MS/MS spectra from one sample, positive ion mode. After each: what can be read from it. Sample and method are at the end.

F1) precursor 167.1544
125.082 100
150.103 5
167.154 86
No confident match or formula. Observed at 11.6 min.

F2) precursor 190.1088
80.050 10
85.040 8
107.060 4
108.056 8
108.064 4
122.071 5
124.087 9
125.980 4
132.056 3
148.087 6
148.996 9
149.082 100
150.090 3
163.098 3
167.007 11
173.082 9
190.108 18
The ion is C9H12N5+. Estimated probability 0.99. Observed at 11.8 min.
Peaks:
  m/z 80.050 C5H6N+
  m/z 107.060 C6H7N2+
  m/z 108.056 C5H6N3+
  m/z 122.071 C6H8N3+
  m/z 124.087 C6H10N3+
  m/z 148.087 C8H10N3+
  m/z 149.082 C7H9N4+
  m/z 173.082 C9H9N4+
  m/z 190.108 C9H12N5+ (precursor)

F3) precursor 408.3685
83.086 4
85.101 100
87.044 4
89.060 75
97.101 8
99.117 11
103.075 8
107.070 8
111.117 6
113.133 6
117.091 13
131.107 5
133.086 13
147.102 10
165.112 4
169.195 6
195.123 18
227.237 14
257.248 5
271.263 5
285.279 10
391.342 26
Ion C22H50NO5+, likely [M+NH4]+ of C22H46O5; structure open. Likely class: Organooxygen compounds. Estimated probability 0.95. Observed at 11.4 min.
Possible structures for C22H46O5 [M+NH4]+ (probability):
  5% CCCCCCCCCCCCOCCOCCOCC(C)OCC(C)O (in silico)
  5% 2-[2-[2-(2-tetradecoxyethoxy)ethoxy]ethoxy]ethanol, CCCCCCCCCCCCCCOCCOCCOCCOCCO
  90% not listed
Peaks:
  m/z 83.086 C6H11+
  m/z 85.101 C6H13+
  m/z 97.101 C7H13+
  m/z 99.117 C7H15+
  m/z 103.075 C5H11O2+
  m/z 107.070 C4H11O3+
  m/z 111.117 C8H15+
  m/z 113.133 C8H17+
  m/z 117.091 C6H13O2+
  m/z 131.107 C7H15O2+
  m/z 147.102 C7H15O3+
  m/z 165.112 C7H17O4+
  m/z 169.195 C12H25+
  m/z 195.123 C8H19O5+
  m/z 391.342 C22H47O5+

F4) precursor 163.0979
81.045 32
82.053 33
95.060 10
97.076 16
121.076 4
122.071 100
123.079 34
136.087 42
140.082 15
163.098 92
The ion is C8H11N4+. Estimated probability 1.00. Observed at 11.4 min.
Peaks:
  m/z 81.045 C4H5N2+
  m/z 95.060 C5H7N2+
  m/z 97.076 C5H9N2+
  m/z 122.071 C6H8N3+
  m/z 123.079 C6H9N3+•
  m/z 136.087 C7H10N3+
  m/z 163.098 C8H11N4+ (precursor)

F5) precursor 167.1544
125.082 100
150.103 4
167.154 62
Unassigned. Observed at 11.7 min.

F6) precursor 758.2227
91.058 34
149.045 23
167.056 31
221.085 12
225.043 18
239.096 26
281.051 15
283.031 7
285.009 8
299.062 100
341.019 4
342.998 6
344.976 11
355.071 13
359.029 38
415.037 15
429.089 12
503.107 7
Unassigned. Observed at 11.5 min.

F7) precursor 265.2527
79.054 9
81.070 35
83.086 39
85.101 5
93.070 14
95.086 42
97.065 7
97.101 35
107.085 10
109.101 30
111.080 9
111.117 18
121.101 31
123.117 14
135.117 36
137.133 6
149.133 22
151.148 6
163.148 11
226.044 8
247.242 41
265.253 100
The ion is C18H33O+. Likely class: Fatty Acyls. Estimated probability 1.00. Observed at 11.3 min.
Peaks:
  m/z 79.054 C6H7+
  m/z 81.070 C6H9+
  m/z 83.086 C6H11+
  m/z 85.101 C6H13+
  m/z 93.070 C7H9+
  m/z 95.086 C7H11+
  m/z 97.065 C6H9O+
  m/z 97.101 C7H13+
  m/z 107.085 C8H11+
  m/z 109.101 C8H13+
  m/z 111.080 C7H11O+
  m/z 111.117 C8H15+
  m/z 121.101 C9H13+
  m/z 123.117 C9H15+
  m/z 135.117 C10H15+
  m/z 137.133 C10H17+
  m/z 149.133 C11H17+
  m/z 151.148 C11H19+
  m/z 163.148 C12H19+
  m/z 247.242 C18H31+
  m/z 265.253 C18H33O+ (precursor)

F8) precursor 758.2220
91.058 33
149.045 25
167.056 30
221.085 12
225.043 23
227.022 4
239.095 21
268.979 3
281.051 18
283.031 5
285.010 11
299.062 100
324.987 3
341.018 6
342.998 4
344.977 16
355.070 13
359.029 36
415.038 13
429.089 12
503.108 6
Unassigned. Observed at 11.4 min.

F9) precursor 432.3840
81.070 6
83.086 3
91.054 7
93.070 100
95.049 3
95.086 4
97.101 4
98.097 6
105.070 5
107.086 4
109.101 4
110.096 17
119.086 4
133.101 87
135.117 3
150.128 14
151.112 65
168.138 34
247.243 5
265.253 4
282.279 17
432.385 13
Ion C28H50NO2+, likely [M+H]+ of C28H49NO2; structure open. Estimated probability 0.77. Observed at 11.8 min.
Peaks:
  m/z 81.070 C6H9+
  m/z 91.054 C7H7+
  m/z 93.070 C7H9+
  m/z 98.097 C6H12N+
  m/z 105.070 C8H9+
  m/z 107.086 C8H11+
  m/z 110.096 C7H12N+
  m/z 133.101 C10H13+
  m/z 150.128 C10H16N+
  m/z 151.112 C10H15O+
  m/z 168.138 C10H18NO+
  m/z 247.243 C18H31+
  m/z 282.279 C18H36NO+
  m/z 432.385 C28H50NO2+ (precursor)

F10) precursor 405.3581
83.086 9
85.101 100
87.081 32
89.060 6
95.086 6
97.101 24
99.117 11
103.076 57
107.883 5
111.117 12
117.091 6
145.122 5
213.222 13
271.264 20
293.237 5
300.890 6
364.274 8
Ion C23H49O5+, likely [M+H]+ of C23H48O5; structure open. Estimated probability 0.97. Observed at 11.6 min.
Possible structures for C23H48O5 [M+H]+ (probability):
  17% CCCCCCCCCCCCOCCOCC(C)OCC(C)OCC(C)O (in silico)
  83% not listed
Peaks:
  m/z 83.086 C6H11+
  m/z 85.101 C6H13+
  m/z 87.081 C5H11O+
  m/z 95.086 C7H11+
  m/z 97.101 C7H13+
  m/z 99.117 C7H15+
  m/z 103.076 C5H11O2+
  m/z 111.117 C8H15+
  m/z 117.091 C6H13O2+
  m/z 145.122 C8H17O2+
  m/z 213.222 C14H29O+
  m/z 271.264 C17H35O2+

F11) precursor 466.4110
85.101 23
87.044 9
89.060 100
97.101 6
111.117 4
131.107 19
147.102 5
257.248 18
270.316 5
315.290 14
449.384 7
Ion C25H56NO6+, likely [M+NH4]+ of C25H52O6; structure open. Estimated probability 0.96. Observed at 11.5 min.
Possible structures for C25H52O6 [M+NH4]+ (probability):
  11% CCCCCCCCCCCCOCCOCCOCC(C)OCC(C)OCC(C)O (in silico)
  6% CCCCCCCCCCCCOCC(C)OCC(C)OCC(C)OCCOCCO
  83% not listed
Peaks:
  m/z 85.101 C6H13+
  m/z 87.044 C4H7O2+
  m/z 97.101 C7H13+
  m/z 131.107 C7H15O2+
  m/z 147.102 C7H15O3+
  m/z 270.316 C18H40N+
  m/z 449.384 C25H53O6+

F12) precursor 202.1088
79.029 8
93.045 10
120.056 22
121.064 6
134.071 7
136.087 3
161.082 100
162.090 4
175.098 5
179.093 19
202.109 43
The ion is C10H12N5+. Estimated probability 0.99. Observed at 11.8 min.
Peaks:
  m/z 79.029 C4H3N2+
  m/z 93.045 C5H5N2+
  m/z 120.056 C6H6N3+
  m/z 134.071 C7H8N3+
  m/z 161.082 C8H9N4+
  m/z 175.098 C9H11N4+
  m/z 202.109 C10H12N5+ (precursor)

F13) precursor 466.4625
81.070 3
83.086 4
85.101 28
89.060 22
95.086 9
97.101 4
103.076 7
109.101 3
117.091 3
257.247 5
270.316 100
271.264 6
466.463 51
Formula only (level 4): ion C30H60NO2+; adduct uncertain. Observed at 11.6 min.
Peaks:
  m/z 85.101 C6H13+
  m/z 95.086 C7H11+
  m/z 97.101 C7H13+
  m/z 103.076 C5H11O2+
  m/z 257.247 C16H33O2+
  m/z 270.316 C18H40N+
  m/z 271.264 C17H35O2+
  m/z 466.463 C30H60NO2+ (precursor)

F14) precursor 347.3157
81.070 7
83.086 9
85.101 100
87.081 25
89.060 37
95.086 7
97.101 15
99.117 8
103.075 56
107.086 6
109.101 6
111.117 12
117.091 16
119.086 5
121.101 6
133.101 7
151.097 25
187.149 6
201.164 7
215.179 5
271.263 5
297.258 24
Ion C20H43O4+, likely [M+H]+ of C20H42O4; structure open. Estimated probability 0.91. Observed at 11.4 min.
Peaks:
  m/z 81.070 C6H9+
  m/z 83.086 C6H11+
  m/z 85.101 C6H13+
  m/z 87.081 C5H11O+
  m/z 95.086 C7H11+
  m/z 97.101 C7H13+
  m/z 99.117 C7H15+
  m/z 103.075 C5H11O2+
  m/z 107.086 C8H11+
  m/z 109.101 C8H13+
  m/z 111.117 C8H15+
  m/z 117.091 C6H13O2+
  m/z 119.086 C9H11+
  m/z 121.101 C9H13+
  m/z 133.101 C10H13+
  m/z 151.097 C6H15O4+
  m/z 271.263 C17H35O2+

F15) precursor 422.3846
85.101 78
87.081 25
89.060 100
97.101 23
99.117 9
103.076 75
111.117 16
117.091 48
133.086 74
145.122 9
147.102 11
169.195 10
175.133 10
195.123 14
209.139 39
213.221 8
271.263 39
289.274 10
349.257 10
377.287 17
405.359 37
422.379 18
Ion C23H52NO5+, likely [M+NH4]+ of C23H48O5; structure open. Estimated probability 0.90. Observed at 11.6 min.
Possible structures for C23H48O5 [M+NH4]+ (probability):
  17% CCCCCCCCCCCCOCCOCC(C)OCC(C)OCC(C)O (in silico)
  83% not listed
Peaks:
  m/z 85.101 C6H13+
  m/z 87.081 C5H11O+
  m/z 97.101 C7H13+
  m/z 99.117 C7H15+
  m/z 103.076 C5H11O2+
  m/z 111.117 C8H15+
  m/z 117.091 C6H13O2+
  m/z 145.122 C8H17O2+
  m/z 147.102 C7H15O3+
  m/z 169.195 C12H25+
  m/z 175.133 C9H19O3+
  m/z 195.123 C8H19O5+
  m/z 209.139 C9H21O5+
  m/z 213.221 C14H29O+
  m/z 289.274 C17H37O3+
  m/z 405.359 C23H49O5+

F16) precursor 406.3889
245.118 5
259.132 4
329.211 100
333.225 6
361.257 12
No confident match or formula. Observed at 11.2 min.

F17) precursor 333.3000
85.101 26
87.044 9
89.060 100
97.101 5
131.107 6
The ion is C19H41O4+. Estimated probability 0.99. Observed at 11.2 min.
Peaks:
  m/z 85.101 C6H13+
  m/z 87.044 C4H7O2+
  m/z 97.101 C7H13+
  m/z 131.107 C7H15O2+

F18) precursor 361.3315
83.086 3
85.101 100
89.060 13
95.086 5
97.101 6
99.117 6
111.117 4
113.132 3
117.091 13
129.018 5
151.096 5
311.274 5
The ion is C21H45O4+. Estimated probability 1.00. Observed at 11.7 min.
Peaks:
  m/z 85.101 C6H13+
  m/z 95.086 C7H11+
  m/z 97.101 C7H13+
  m/z 99.117 C7H15+
  m/z 111.117 C8H15+
  m/z 117.091 C6H13O2+
  m/z 151.096 C6H15O4+

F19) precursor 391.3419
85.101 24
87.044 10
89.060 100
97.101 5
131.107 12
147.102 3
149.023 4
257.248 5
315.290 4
The ion is C22H47O5+. Likely class: Organooxygen compounds. Estimated probability 1.00. Observed at 11.4 min.
Peaks:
  m/z 85.101 C6H13+
  m/z 87.044 C4H7O2+
  m/z 97.101 C7H13+
  m/z 131.107 C7H15O2+
  m/z 257.248 C16H33O2+

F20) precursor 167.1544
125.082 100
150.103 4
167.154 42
No confident match or formula. Observed at 11.8 min.

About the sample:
Source given for the study: environmental samples
Instrument: Q Exactive
Study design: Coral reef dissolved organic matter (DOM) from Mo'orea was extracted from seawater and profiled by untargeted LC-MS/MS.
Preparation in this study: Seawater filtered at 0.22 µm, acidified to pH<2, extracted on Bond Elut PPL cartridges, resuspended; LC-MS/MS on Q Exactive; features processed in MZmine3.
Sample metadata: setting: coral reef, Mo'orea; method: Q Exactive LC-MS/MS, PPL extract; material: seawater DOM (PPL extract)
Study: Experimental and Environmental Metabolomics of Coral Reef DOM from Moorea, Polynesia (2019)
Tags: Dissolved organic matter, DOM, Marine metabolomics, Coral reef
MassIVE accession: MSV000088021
